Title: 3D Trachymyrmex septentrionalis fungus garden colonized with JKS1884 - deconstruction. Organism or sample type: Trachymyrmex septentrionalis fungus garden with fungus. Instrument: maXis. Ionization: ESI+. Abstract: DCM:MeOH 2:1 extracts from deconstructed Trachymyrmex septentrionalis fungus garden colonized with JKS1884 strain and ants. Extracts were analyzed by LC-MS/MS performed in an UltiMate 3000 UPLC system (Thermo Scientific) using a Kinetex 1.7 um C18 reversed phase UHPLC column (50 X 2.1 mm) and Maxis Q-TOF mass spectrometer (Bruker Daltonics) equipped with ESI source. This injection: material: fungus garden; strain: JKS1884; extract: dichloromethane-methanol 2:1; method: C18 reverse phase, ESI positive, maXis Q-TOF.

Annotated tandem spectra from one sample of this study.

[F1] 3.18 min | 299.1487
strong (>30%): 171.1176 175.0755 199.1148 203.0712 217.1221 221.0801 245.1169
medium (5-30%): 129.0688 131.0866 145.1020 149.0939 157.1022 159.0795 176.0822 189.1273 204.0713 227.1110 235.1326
Hydroheptilidic-acid, C15H22O6, [M+H]+, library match (level 2). SMILES CC(C)C1CCC2(O)COC(=O)C2C1C=C(CO)C(=O)O. (Lipids and lipid-like molecules / Prenol lipids).
Peaks:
131.0866 C10H11+
145.1020 C11H13+
157.1022 C12H13+
171.1176 C13H15+
189.1273 C13H17O+
203.0712 C12H11O3+ loss of C3H12O3
217.1221 C14H17O2+ loss of CH6O4
221.0801 C12H13O4+ loss of C3H10O2
235.1326 C14H19O3+ loss of CH2O2 + H2O
245.1169 C15H17O3+ loss of 3 H2O

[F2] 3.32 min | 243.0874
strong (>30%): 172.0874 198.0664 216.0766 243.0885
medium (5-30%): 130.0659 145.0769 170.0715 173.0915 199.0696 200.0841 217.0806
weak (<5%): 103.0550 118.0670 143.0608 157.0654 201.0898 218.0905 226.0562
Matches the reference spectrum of lumichrome. Formula C12H10N4O2, ion [M+H]+, structure Cc1cc2nc3[nH]c(=O)[nH]c(=O)c3nc2cc1C.
Peaks:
103.0550 C8H7+
130.0659 C9H8N+
145.0769 C9H9N2+ loss of C3H2N2O2
170.0715 C10H8N3+ loss of C2H3NO2
172.0874 C10H10N3+ loss of C2HNO2
198.0664 C11H8N3O+ loss of CH3NO
216.0766 C11H10N3O2+ loss of HCN
243.0885 precursor

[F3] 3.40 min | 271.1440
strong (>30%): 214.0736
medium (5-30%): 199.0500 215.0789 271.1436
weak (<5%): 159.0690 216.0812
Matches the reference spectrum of Quinolactacin A. Formula C16H18N2O2, ion [M+H]+, structure CCC(C)C1NC(=O)c2c1n(C)c1ccccc1c2=O. Class: Organoheterocyclic compounds > Quinolines and derivatives.
Peaks:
199.0500 C11H7N2O2+ loss of C5H12
214.0736 C12H10N2O2+•
271.1436 precursor

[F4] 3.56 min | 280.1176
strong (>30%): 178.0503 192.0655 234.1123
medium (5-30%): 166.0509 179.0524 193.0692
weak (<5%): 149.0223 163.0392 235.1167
Ion C14H18NO5+, likely [M+H]+ of C14H17NO5; structure open. Likely class: Carboxylic acids and derivatives.
Structure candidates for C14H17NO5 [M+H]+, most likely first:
CC(C)CC(C(=O)O)N1Cc2c(O)cc(O)cc2C1=O (in silico) (22%)
something else (78%)
Peaks:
166.0509 C8H8NO3+
178.0503 C9H8NO3+
192.0655 C10H10NO3+ loss of C4H8O2
234.1123 C13H16NO3+ loss of CH2O2

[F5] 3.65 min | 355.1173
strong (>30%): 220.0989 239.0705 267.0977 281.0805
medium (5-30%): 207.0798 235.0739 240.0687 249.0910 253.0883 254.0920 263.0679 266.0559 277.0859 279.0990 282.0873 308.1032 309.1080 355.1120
Ion C20H19O6+, likely [M+H]+ of C20H18O6; structure open.
Structure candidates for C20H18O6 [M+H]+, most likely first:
Viridiol, COC1C(O)c2coc3c2C(C)(c2ccc4c(c2C3=O)CCC4=O)C1O (38%)
B-norviridiol lactone, COC1C(O)c2coc(=O)c3c2C(C)(c2ccc4c(c2-3)CCC4=O)C1O (6%)
something else (56%)
Peaks:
207.0798 C15H11O+
239.0705 C15H11O3+
249.0910 C17H13O2+
277.0859 C18H13O3+ loss of C2H6O3
281.0805 C17H13O4+ loss of C3H6O2
308.1032 C19H16O4+•

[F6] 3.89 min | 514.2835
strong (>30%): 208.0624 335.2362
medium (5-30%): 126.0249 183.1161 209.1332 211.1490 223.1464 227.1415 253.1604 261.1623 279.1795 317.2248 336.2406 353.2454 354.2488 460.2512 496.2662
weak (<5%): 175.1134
Composition C26H44NO7S+; not identified further. Likely class: Steroids and steroid derivatives.
Peaks:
209.1332 C16H17+
211.1490 C16H19+
253.1604 C18H21O+
335.2362 C24H31O+
460.2512 C26H38NO4S+ loss of 3 H2O

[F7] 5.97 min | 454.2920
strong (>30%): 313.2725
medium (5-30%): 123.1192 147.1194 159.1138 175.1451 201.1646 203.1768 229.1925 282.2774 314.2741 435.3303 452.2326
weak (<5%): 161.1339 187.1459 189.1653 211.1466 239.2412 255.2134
LPE 16:0, C21H44NO7P, [M+H]+; lysophosphatidylethanolamine by its class-specific fragments.
Peaks:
201.1646 C15H21+

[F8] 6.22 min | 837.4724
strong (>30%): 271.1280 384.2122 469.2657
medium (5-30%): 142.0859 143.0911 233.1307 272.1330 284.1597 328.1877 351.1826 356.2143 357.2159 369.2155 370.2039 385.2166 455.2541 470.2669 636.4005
Unknown.

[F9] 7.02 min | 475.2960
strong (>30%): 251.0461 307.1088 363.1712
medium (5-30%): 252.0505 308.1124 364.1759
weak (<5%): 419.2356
Ion C28H44O4P+, likely [M+H]+ of C28H43O4P; structure open.
Structure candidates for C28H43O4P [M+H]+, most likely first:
bis(2,4-ditert-butylphenyl) hydrogen phosphate, CC(C)(C)c1ccc(OP(=O)(O)Oc2ccc(C(C)(C)C)cc2C(C)(C)C)c(C(C)(C)C)c1 (30%)
bis(2,6-ditert-butylphenyl) hydrogen phosphate, CC(C)(C)c1cccc(C(C)(C)C)c1OP(=O)(O)Oc1c(C(C)(C)C)cccc1C(C)(C)C (7%)
CC(C)(C)CC(C)(C)c1ccc(OP(=O)(O)Oc2ccc(C(C)(C)CC(C)(C)C)cc2)cc1 (4%)
bis(3,5-ditert-butylphenyl) hydrogen phosphate, CC(C)(C)c1cc(OP(=O)(O)Oc2cc(C(C)(C)C)cc(C(C)(C)C)c2)cc(C(C)(C)C)c1 (3%)
something else (56%)
Peaks:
251.0461 C12H12O4P+
307.1088 C16H20O4P+
363.1712 C20H28O4P+
419.2356 C24H36O4P+ loss of C4H8

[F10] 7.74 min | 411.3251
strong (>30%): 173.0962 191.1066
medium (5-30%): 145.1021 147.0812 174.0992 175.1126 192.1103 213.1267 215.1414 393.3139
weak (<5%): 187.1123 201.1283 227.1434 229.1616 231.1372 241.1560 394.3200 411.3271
Composition C28H43O2+; not identified further. Likely class: Steroids and steroid derivatives.
Peaks:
145.1021 C11H13+
147.0812 C10H11O+
173.0962 C12H13O+
175.1126 C12H15O+
187.1123 C13H15O+
191.1066 C12H15O2+
213.1267 C15H17O+
393.3139 C28H41O+ loss of H2O
411.3271 precursor

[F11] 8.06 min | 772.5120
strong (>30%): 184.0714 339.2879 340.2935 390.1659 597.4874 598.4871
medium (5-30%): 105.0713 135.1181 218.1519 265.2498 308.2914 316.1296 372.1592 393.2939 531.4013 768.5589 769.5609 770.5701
Composition C41H75NO10P+; not identified further. Likely class: Glycerophospholipids.
Peaks:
135.1181 C10H15+
598.4871 C38H64NO4+

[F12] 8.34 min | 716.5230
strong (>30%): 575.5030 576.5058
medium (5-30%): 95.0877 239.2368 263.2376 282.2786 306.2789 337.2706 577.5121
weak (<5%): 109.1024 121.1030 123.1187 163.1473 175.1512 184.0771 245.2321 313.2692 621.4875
[M+H]+ of PE 34:2, C39H74NO8P (rule-based lipid annotation). Only the total of carbons and double bonds is known.
Peaks:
239.2368 C16H31O+
263.2376 C18H31O+
282.2786 C18H36NO+
306.2789 C20H36NO+
575.5030 C37H67O4+

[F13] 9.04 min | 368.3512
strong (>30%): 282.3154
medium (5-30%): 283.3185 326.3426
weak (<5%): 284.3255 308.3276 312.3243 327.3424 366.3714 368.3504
Composition C23H46NO2+; not identified further.
Peaks:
282.3154 C19H40N+ loss of C4H6O2
326.3426 C21H44NO+ loss of C2H2O
368.3504 precursor

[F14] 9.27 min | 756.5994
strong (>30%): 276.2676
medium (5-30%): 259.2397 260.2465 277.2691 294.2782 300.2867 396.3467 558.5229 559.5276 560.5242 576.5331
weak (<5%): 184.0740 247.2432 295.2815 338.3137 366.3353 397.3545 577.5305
Ion C43H82NO9+, likely [M+H]+ of C43H81NO9; structure open. Likely class: Sphingolipids.
Peaks:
247.2432 C18H31+
276.2676 C19H34N+
294.2782 C19H36NO+
396.3467 C24H46NO3+
560.5242 C33H70NO5+
576.5331 C37H70NO3+

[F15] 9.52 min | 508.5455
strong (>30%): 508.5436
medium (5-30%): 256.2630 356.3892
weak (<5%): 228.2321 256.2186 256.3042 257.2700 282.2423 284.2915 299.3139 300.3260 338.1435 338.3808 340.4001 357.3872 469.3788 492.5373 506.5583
Composition C34H70NO+; not identified further.
Structure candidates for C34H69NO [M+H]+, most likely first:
N-octadecylhexadecanamide, CCCCCCCCCCCCCCCCCCNC(=O)CCCCCCCCCCCCCCC (15%)
something else (85%)
Peaks:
228.2321 C14H30NO+
256.2630 C16H34NO+
300.3260 C19H42NO+
338.3808 C23H48N+
356.3892 C23H50NO+
508.5436 precursor

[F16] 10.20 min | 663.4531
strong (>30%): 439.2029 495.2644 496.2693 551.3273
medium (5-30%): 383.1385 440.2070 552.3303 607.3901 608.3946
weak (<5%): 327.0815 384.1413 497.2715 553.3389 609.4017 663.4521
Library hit: Tris(2,4-di-tert-butylphenyl)phosphate; C42H63O4P; [M+H]+; c1cc(OP(=O)(Oc2ccc(C(C)(C)C)cc2C(C)(C)C)Oc2ccc(C(C)(C)C)cc2C(C)(C)C)c(C(C)(C)C)cc1C(C)(C)C. Isomers are not excluded.
Peaks:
439.2029 C26H32O4P+
495.2644 C30H40O4P+
551.3273 C34H48O4P+
607.3901 C38H56O4P+ loss of C4H8
663.4521 precursor

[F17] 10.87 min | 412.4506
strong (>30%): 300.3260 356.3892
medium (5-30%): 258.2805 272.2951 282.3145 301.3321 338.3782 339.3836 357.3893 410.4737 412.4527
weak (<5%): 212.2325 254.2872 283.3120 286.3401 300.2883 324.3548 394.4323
Composition C27H58NO+; not identified further.
Peaks:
258.2805 C16H36NO+
272.2951 C17H38NO+
300.3260 C19H42NO+
338.3782 C23H48N+ loss of C4H10O
356.3892 C23H50NO+ loss of C4H8
412.4527 precursor

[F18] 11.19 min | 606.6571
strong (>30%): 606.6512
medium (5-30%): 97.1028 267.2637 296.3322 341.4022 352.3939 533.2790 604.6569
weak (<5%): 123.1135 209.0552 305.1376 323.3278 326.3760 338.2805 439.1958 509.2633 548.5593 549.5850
Unassigned.

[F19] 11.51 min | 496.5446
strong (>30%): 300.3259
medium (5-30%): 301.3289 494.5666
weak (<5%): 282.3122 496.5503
Composition C33H70NO+; not identified further.
Peaks:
300.3259 C19H42NO+
496.5503 precursor

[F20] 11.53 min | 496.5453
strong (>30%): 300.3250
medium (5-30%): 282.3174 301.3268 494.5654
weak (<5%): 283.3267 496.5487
Composition C33H70NO+; not identified further.
Peaks:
282.3174 C19H40N+
300.3250 C19H42NO+
496.5487 precursor

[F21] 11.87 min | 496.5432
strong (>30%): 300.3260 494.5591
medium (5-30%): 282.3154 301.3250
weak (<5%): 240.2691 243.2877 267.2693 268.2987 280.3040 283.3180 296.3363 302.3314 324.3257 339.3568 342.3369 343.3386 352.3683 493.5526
Composition C33H70NO+; not identified further.
Peaks:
282.3154 C19H40N+
300.3260 C19H42NO+
